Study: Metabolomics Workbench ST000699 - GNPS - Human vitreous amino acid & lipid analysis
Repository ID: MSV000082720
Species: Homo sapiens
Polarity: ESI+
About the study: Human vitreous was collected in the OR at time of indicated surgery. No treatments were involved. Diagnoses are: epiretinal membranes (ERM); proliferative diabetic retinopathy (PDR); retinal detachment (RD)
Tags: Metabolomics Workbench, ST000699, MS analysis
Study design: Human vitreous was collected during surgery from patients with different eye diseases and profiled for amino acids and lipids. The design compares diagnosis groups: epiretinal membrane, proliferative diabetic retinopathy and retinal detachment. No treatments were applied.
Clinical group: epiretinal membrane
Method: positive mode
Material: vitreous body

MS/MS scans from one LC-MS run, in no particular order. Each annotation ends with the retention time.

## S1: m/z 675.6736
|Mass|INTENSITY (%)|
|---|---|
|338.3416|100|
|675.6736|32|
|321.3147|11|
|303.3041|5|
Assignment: Assigned ions: 338.3416 C22H44NO+, 321.3147 C22H41O+. Ion formula C44H87N2O2+; adduct and structure open. tR 269 s.

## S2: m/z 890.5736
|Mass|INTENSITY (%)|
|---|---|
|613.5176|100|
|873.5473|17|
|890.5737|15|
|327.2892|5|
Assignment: Likely formula C46H81O13P ([M+NH4]+, ion C46H85NO13P+). tR 337 s.

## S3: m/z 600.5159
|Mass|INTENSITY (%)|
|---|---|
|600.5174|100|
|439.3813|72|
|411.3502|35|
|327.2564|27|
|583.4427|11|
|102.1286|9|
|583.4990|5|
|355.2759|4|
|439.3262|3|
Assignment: Ion formula C35H70NO6+; adduct and structure open. tR 390 s.

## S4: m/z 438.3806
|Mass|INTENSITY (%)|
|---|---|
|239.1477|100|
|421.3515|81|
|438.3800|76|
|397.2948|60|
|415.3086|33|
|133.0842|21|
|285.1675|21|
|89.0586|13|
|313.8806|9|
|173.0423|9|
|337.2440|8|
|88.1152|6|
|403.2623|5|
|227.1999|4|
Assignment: Likely formula C23H48O6 ([M+NH4]+, ion C23H52NO6+). Likely class: Organooxygen compounds. tR 220 s.
Ranked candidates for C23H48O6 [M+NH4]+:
  2-[2-[2-[2-(2-tridecoxyethoxy)ethoxy]ethoxy]ethoxy]ethanol, CCCCCCCCCCCCCOCCOCCOCCOCCOCCO, p=14%
  not listed, p=86%

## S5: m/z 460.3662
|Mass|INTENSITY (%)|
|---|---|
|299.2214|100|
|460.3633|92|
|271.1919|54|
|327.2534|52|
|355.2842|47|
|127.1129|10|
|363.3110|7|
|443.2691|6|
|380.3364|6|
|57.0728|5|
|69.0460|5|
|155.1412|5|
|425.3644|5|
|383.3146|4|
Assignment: Likely formula C25H46O6 ([M+NH4]+, ion C25H50NO6+). tR 381 s.

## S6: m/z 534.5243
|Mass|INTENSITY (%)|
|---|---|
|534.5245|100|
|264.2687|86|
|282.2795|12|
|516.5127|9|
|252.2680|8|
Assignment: Ion formula C35H68NO2+; adduct and structure open. tR 427 s.
